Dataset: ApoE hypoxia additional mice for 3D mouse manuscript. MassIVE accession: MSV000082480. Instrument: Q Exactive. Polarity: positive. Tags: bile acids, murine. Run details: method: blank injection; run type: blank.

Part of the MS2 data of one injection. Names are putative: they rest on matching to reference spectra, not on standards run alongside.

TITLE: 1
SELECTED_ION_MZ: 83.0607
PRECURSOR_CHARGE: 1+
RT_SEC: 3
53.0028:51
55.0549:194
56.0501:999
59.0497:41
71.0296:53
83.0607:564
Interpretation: C4H7N2+; most likely C4H6N2 as [M+H]+. No structure assigned. (p = 0.97).
Candidates for C4H6N2 [M+H]+, with the chance of each: Fomepizole, Cc1cn[nH]c1 (0.31) | 4-methylimidazole, Cc1cnc[nH]1 (0.06) | other (0.63)
Peak formulas, by exact mass: 56.0501 C3H6N+ | 83.0607 C4H7N2+ precursor

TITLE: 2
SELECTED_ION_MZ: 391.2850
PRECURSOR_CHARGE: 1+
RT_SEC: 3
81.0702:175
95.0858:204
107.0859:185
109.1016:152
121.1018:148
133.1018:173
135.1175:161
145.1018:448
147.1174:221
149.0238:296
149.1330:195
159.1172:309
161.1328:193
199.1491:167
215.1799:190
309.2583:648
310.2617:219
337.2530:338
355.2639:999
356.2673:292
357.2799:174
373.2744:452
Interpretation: [M+H]+ of 12-Ketolithocholic acid (C24H38O4); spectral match. CC(CCC(=O)O)C1CCC2C3CCC4CC(O)CCC4(C)C3CC(=O)C12C.
Peak formulas, by exact mass: 81.0702 C6H9+ | 95.0858 C7H11+ | 107.0859 C8H11+ | 109.1016 C8H13+ | 121.1018 C9H13+ | 133.1018 C10H13+ | 135.1175 C10H15+ | 145.1018 C11H13+ | 147.1174 C11H15+ | 149.1330 C11H17+ | 159.1172 C12H15+ | 161.1328 C12H17+ | 199.1491 C15H19+ | 215.1799 C16H23+ | 309.2583 C23H33+ | 337.2530 C24H33O+ | 355.2639 C24H35O2+ | 373.2744 C24H37O3+

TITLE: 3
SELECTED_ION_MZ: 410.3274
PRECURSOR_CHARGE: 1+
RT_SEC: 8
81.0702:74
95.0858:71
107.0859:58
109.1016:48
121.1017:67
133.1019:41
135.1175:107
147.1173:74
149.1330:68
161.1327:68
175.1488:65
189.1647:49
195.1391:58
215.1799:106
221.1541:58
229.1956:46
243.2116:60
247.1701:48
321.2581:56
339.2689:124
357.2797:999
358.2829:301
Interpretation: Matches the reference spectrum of Deoxycholic acid. Formula C24H40O4, ion [M+NH4]+, structure CC(CCC(=O)O)C1CCC2C3CCC4CC(O)CCC4(C)C3CC(O)C12C. The isomer ChenoDeoxyCholic acid (CC(CCC(=O)O)C1CCC2C3C(O)CC4CC(O)CCC4(C)C3CCC12C) fits about as well.
Peak formulas, by exact mass: 81.0702 C6H9+ | 95.0858 C7H11+ | 107.0859 C8H11+ | 109.1016 C8H13+ | 121.1017 C9H13+ | 133.1019 C10H13+ | 135.1175 C10H15+ | 147.1173 C11H15+ | 149.1330 C11H17+ | 161.1327 C12H17+ | 175.1488 C13H19+ | 189.1647 C14H21+ | 195.1391 C12H19O2+ | 215.1799 C16H23+ | 221.1541 C14H21O2+ | 321.2581 C24H33+ | 339.2689 C24H35O+ | 357.2797 C24H37O2+

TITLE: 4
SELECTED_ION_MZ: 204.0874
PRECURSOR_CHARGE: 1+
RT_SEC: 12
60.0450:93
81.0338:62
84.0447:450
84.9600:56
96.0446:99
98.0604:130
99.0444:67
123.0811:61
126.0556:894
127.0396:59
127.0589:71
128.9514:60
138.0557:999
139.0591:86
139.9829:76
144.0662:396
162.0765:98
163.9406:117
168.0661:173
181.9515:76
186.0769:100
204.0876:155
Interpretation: Ion formula C8H14NO5+; adduct and structure open. (p = 1.00).
Peak formulas, by exact mass: 60.0450 C2H6NO+ | 81.0338 C5H5O+ | 84.0447 C4H6NO+ | 96.0446 C5H6NO+ | 98.0604 C5H8NO+ | 99.0444 C5H7O2+ | 126.0556 C6H8NO2+ | 127.0396 C6H7O3+ | 138.0557 C7H8NO2+ | 144.0662 C6H10NO3+ | 162.0765 C6H12NO4+ | 168.0661 C8H10NO3+ | 186.0769 C8H12NO4+ | 204.0876 C8H14NO5+ precursor

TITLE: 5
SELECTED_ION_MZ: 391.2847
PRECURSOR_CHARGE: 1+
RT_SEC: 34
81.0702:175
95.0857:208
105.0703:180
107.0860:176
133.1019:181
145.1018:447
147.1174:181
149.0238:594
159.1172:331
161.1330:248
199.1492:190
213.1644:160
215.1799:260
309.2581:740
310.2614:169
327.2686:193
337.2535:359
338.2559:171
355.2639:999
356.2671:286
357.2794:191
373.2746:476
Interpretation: Level 3: C24H38O4 | [M+H]+ | 12-Ketolithocholic acid or isomer | CC(CCC(=O)O)C1CCC2C3CCC4CC(O)CCC4(C)C3CC(=O)C12C.
Peak formulas, by exact mass: 81.0702 C6H9+ | 95.0857 C7H11+ | 105.0703 C8H9+ | 107.0860 C8H11+ | 133.1019 C10H13+ | 145.1018 C11H13+ | 147.1174 C11H15+ | 159.1172 C12H15+ | 161.1330 C12H17+ | 199.1492 C15H19+ | 213.1644 C16H21+ | 215.1799 C16H23+ | 309.2581 C23H33+ | 327.2686 C23H35O+ | 337.2535 C24H33O+ | 355.2639 C24H35O2+ | 373.2746 C24H37O3+

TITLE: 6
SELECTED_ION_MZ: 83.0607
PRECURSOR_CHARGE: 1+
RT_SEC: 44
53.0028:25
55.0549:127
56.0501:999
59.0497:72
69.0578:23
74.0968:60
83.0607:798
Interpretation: C4H7N2+; most likely C4H6N2 as [M+H]+. No structure assigned. (p = 0.96).
Candidates for C4H6N2 [M+H]+, with the chance of each: Fomepizole, Cc1cn[nH]c1 (0.31) | 4-methylimidazole, Cc1cnc[nH]1 (0.06) | other (0.63)
Peak formulas, by exact mass: 56.0501 C3H6N+ | 83.0607 C4H7N2+ precursor

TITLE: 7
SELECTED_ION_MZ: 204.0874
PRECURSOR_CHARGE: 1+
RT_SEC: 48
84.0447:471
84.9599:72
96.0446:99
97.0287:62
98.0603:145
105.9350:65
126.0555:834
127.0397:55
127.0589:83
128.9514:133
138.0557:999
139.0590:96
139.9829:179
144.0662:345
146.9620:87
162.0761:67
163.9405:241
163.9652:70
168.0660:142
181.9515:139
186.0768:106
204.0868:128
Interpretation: Ion formula C8H14NO5+; adduct and structure open. (p = 1.00).
Peak formulas, by exact mass: 84.0447 C4H6NO+ | 96.0446 C5H6NO+ | 97.0287 C5H5O2+ | 98.0603 C5H8NO+ | 126.0555 C6H8NO2+ | 127.0397 C6H7O3+ | 138.0557 C7H8NO2+ | 144.0662 C6H10NO3+ | 162.0761 C6H12NO4+ | 168.0660 C8H10NO3+ | 186.0768 C8H12NO4+ | 204.0868 C8H14NO5+ precursor

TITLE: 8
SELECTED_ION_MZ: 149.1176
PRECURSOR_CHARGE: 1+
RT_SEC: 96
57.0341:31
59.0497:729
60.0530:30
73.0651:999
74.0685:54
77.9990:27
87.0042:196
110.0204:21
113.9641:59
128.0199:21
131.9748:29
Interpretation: C7H17O3+; most likely C7H16O3 as [M+H]+. No structure assigned. (p = 0.93).
Candidates for C7H16O3 [M+H]+, with the chance of each: 1-(1-methoxypropan-2-yloxy)propan-2-ol, COCC(C)OCC(C)O (0.13) | 2-(2-methoxypropoxy)propan-1-ol, COC(C)COC(C)CO (0.05) | other (0.82)
Peak formulas, by exact mass: 59.0497 C3H7O+ | 73.0651 C4H9O+

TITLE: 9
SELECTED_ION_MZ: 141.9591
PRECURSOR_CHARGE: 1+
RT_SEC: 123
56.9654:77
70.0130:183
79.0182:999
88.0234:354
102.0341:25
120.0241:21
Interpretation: Unknown.

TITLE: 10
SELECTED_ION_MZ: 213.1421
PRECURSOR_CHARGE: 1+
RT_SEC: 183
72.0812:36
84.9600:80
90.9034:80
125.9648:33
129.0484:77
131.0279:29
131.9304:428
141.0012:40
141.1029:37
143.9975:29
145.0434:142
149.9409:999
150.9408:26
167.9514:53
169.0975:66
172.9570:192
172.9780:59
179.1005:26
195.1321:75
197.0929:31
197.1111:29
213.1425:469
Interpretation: Not annotated.

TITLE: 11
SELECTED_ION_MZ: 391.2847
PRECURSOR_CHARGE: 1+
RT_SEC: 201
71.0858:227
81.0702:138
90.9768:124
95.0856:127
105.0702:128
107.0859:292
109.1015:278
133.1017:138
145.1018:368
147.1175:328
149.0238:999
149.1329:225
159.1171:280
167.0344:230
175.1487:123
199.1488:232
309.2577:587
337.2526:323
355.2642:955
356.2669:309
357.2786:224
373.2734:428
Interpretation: Ion formula C24H39O4+; adduct and structure open. (p = 1.00).
Peak formulas, by exact mass: 71.0858 C5H11+ | 81.0702 C6H9+ | 95.0856 C7H11+ | 105.0702 C8H9+ | 107.0859 C8H11+ | 109.1015 C8H13+ | 133.1017 C10H13+ | 145.1018 C11H13+ | 147.1175 C11H15+ | 149.0238 C8H5O3+ | 149.1329 C11H17+ | 159.1171 C12H15+ | 167.0344 C8H7O4+ | 175.1487 C13H19+ | 199.1488 C15H19+ | 309.2577 C23H33+ | 337.2526 C24H33O+ | 355.2642 C24H35O2+ | 373.2734 C24H37O3+

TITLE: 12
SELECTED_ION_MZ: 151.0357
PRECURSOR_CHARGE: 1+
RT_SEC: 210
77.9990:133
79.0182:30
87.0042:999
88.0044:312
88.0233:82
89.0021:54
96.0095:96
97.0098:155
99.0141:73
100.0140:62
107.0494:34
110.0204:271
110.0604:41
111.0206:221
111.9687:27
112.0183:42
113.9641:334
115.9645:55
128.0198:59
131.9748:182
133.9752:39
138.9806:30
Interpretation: No annotation.

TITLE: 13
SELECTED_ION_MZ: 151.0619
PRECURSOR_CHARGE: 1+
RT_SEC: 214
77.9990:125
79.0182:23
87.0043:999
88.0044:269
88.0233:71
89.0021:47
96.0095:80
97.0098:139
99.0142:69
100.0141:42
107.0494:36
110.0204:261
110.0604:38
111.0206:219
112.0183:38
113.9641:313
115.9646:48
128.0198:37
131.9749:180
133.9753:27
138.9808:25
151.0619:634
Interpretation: No confident match or formula.

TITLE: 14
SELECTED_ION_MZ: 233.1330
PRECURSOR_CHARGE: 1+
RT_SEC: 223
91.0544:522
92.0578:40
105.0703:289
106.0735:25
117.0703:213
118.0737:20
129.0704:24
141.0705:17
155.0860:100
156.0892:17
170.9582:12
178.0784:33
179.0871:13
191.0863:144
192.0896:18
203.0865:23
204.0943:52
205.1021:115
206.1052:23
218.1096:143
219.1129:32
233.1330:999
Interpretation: Ion formula C18H17+; adduct and structure open. (p = 1.00).
Peak formulas, by exact mass: 91.0544 C7H7+ | 105.0703 C8H9+ | 117.0703 C9H9+ | 129.0704 C10H9+ | 155.0860 C12H11+ | 191.0863 C15H11+ | 203.0865 C16H11+ | 205.1021 C16H13+ | 218.1096 C17H14+• | 233.1330 C18H17+ precursor

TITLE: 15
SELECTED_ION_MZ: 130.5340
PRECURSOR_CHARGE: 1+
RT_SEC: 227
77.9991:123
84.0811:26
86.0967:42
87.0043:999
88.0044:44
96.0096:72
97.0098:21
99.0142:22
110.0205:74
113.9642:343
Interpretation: No confident match or formula.

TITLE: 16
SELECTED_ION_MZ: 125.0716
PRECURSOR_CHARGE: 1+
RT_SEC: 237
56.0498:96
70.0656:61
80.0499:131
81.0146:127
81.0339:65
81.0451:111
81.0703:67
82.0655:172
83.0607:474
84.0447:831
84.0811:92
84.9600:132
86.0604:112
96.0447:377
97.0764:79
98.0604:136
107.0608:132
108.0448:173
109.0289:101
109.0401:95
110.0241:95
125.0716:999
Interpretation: Ion formula C6H9N2O+; adduct and structure open. (p = 0.97).
Peak formulas, by exact mass: 56.0498 C3H6N+ | 70.0656 C4H8N+ | 80.0499 C5H6N+ | 81.0339 C5H5O+ | 81.0451 C4H5N2+ | 82.0655 C5H8N+ | 83.0607 C4H7N2+ | 84.0447 C4H6NO+ | 86.0604 C4H8NO+ | 96.0447 C5H6NO+ | 97.0764 C5H9N2+ | 98.0604 C5H8NO+ | 107.0608 C6H7N2+ | 108.0448 C6H6NO+ | 109.0401 C5H5N2O+ | 125.0716 C6H9N2O+ precursor

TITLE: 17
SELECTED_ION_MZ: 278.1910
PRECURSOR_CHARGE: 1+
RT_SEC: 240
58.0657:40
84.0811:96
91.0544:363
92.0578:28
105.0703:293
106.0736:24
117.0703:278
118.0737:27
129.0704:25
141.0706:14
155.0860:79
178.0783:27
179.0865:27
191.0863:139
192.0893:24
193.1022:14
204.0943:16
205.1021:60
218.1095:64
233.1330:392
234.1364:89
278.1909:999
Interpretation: [M+H]+ of Amitriptyline (C20H23N); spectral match. CN(C)CCC=C1c2ccccc2CCc2ccccc21.
Peak formulas, by exact mass: 58.0657 C3H8N+ dimethyliminium | 84.0811 C5H10N+ | 91.0544 C7H7+ benzyl/tropylium | 105.0703 C8H9+ | 117.0703 C9H9+ | 129.0704 C10H9+ | 141.0706 C11H9+ | 155.0860 C12H11+ | 179.0865 C14H11+ | 191.0863 C15H11+ | 193.1022 C15H13+ | 205.1021 C16H13+ (piece *C=C1c2ccccc2CCc2ccccc21) | 218.1095 C17H14+• | 233.1330 C18H17+ | 278.1909 C20H24N+ precursor

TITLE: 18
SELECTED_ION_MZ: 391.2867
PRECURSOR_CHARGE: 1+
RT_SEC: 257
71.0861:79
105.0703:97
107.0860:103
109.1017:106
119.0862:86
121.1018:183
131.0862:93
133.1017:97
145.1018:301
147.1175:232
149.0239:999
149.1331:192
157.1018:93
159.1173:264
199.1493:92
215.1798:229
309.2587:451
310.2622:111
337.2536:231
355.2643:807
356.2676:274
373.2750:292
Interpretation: Ion formula C24H39O4+; adduct and structure open. (p = 1.00).
Peak formulas, by exact mass: 71.0861 C5H11+ | 105.0703 C8H9+ | 107.0860 C8H11+ | 109.1017 C8H13+ | 119.0862 C9H11+ | 121.1018 C9H13+ | 131.0862 C10H11+ | 133.1017 C10H13+ | 145.1018 C11H13+ | 147.1175 C11H15+ | 149.0239 C8H5O3+ | 149.1331 C11H17+ | 157.1018 C12H13+ | 159.1173 C12H15+ | 199.1493 C15H19+ | 215.1798 C16H23+ | 309.2587 C23H33+ | 337.2536 C24H33O+ | 355.2643 C24H35O2+ | 373.2750 C24H37O3+

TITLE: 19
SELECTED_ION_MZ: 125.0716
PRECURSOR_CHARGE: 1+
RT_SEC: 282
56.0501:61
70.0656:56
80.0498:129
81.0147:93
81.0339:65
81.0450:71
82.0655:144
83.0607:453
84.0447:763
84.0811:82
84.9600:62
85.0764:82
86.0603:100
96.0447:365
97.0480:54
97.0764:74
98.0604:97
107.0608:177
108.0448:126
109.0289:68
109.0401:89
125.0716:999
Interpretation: Ion formula C6H9N2O+; adduct and structure open. (p = 0.97).
Peak formulas, by exact mass: 56.0501 C3H6N+ | 70.0656 C4H8N+ | 80.0498 C5H6N+ | 81.0339 C5H5O+ | 81.0450 C4H5N2+ | 82.0655 C5H8N+ | 83.0607 C4H7N2+ | 84.0447 C4H6NO+ | 86.0603 C4H8NO+ | 96.0447 C5H6NO+ | 97.0764 C5H9N2+ | 98.0604 C5H8NO+ | 107.0608 C6H7N2+ | 108.0448 C6H6NO+ | 109.0401 C5H5N2O+ | 125.0716 C6H9N2O+ precursor

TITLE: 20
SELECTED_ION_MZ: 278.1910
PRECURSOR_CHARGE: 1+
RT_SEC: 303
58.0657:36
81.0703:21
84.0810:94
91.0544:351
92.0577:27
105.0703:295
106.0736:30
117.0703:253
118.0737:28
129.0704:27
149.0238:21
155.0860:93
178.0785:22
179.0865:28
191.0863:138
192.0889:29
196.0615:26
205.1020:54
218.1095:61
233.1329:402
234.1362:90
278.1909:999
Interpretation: Ion formula C20H24N+; adduct and structure open. Likely class: Dibenzocycloheptenes. (p = 1.00).
Peak formulas, by exact mass: 58.0657 C3H8N+ | 81.0703 C6H9+ | 84.0810 C5H10N+ | 91.0544 C7H7+ | 105.0703 C8H9+ | 117.0703 C9H9+ | 129.0704 C10H9+ | 155.0860 C12H11+ | 179.0865 C14H11+ | 191.0863 C15H11+ | 205.1020 C16H13+ | 218.1095 C17H14+• | 233.1329 C18H17+ | 278.1909 C20H24N+ precursor

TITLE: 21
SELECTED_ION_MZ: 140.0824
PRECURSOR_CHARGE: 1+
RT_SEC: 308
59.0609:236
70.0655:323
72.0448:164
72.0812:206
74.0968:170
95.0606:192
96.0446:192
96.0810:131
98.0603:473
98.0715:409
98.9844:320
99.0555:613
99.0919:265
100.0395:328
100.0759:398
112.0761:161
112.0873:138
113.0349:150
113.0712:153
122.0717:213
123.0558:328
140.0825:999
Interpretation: Best ion formula, uncertain: C6H10N3O+. (p = 0.85).
Peak formulas, by exact mass: 59.0609 C2H7N2+ | 70.0655 C4H8N+ | 72.0448 C3H6NO+ | 72.0812 C4H10N+ | 95.0606 C5H7N2+ | 96.0446 C5H6NO+ | 98.0603 C5H8NO+ | 98.0715 C4H8N3+ | 99.0555 C4H7N2O+ | 100.0759 C5H10NO+ | 112.0873 C5H10N3+ | 113.0712 C5H9N2O+ | 122.0717 C6H8N3+ | 123.0558 C6H7N2O+ | 140.0825 C6H10N3O+ precursor

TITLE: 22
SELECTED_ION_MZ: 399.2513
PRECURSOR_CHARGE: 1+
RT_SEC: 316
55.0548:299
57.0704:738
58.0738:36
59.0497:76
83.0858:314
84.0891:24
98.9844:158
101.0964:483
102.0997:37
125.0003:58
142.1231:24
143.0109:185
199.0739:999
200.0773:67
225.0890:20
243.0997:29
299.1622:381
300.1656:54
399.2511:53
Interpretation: Best structure, with high confidence: Tri(butoxyethyl)phosphate, CCCCOCCOP(=O)(OCCOCCCC)OCCOCCCC (C18H39O7P, [M+H]+). (p = 0.97).
Candidates for C18H39O7P [M+H]+, with the chance of each: Tri(butoxyethyl)phosphate, CCCCOCCOP(=O)(OCCOCCCC)OCCOCCCC (0.97) | other (0.03)
Peak formulas, by exact mass: 55.0548 C4H7+ | 57.0704 C4H9+ (piece *CCCC) | 59.0497 C3H7O+ | 83.0858 C6H11+ | 98.9844 H4O4P+ | 101.0964 C6H13O+ (piece *CCOCCCC) | 125.0003 C2H6O4P+ | 143.0109 C2H8O5P+ | 199.0739 C6H16O5P+ | 299.1622 C12H28O6P+ (piece *OP(=O)(OCCOCCCC)OCCOCCCC) | 399.2511 C18H40O7P+ precursor

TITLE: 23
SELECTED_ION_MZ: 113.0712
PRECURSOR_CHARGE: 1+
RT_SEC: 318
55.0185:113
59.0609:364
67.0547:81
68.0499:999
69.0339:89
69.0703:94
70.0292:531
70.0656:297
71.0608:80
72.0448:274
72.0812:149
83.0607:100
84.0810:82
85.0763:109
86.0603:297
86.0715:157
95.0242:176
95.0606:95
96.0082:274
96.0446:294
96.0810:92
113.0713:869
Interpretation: Ion formula C5H9N2O+; adduct and structure open. (p = 0.98).
Peak formulas, by exact mass: 55.0185 C3H3O+ | 59.0609 C2H7N2+ | 68.0499 C4H6N+ | 69.0339 C4H5O+ | 70.0292 C3H4NO+ | 70.0656 C4H8N+ | 71.0608 C3H7N2+ | 72.0448 C3H6NO+ | 83.0607 C4H7N2+ | 85.0763 C4H9N2+ | 86.0603 C4H8NO+ | 95.0606 C5H7N2+ | 96.0446 C5H6NO+ | 113.0713 C5H9N2O+ precursor

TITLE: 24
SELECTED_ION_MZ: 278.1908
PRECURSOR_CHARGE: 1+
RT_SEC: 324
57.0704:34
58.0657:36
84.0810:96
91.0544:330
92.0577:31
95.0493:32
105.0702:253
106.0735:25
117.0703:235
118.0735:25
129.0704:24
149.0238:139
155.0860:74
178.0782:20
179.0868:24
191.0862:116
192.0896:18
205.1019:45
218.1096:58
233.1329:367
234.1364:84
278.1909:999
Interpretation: Ion formula C20H24N+; adduct and structure open. (p = 1.00).
Peak formulas, by exact mass: 57.0704 C4H9+ | 58.0657 C3H8N+ | 84.0810 C5H10N+ | 91.0544 C7H7+ | 105.0702 C8H9+ | 117.0703 C9H9+ | 129.0704 C10H9+ | 155.0860 C12H11+ | 179.0868 C14H11+ | 191.0862 C15H11+ | 205.1019 C16H13+ | 218.1096 C17H14+• | 233.1329 C18H17+ | 278.1909 C20H24N+ precursor

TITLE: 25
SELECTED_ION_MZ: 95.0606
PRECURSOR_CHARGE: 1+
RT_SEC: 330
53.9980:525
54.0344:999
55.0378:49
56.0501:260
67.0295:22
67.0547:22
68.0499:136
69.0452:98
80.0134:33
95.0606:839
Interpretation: Ion formula C5H7N2+; adduct and structure open. (p = 1.00).
Peak formulas, by exact mass: 54.0344 C3H4N+ | 56.0501 C3H6N+ | 68.0499 C4H6N+ | 69.0452 C3H5N2+ | 95.0606 C5H7N2+ precursor
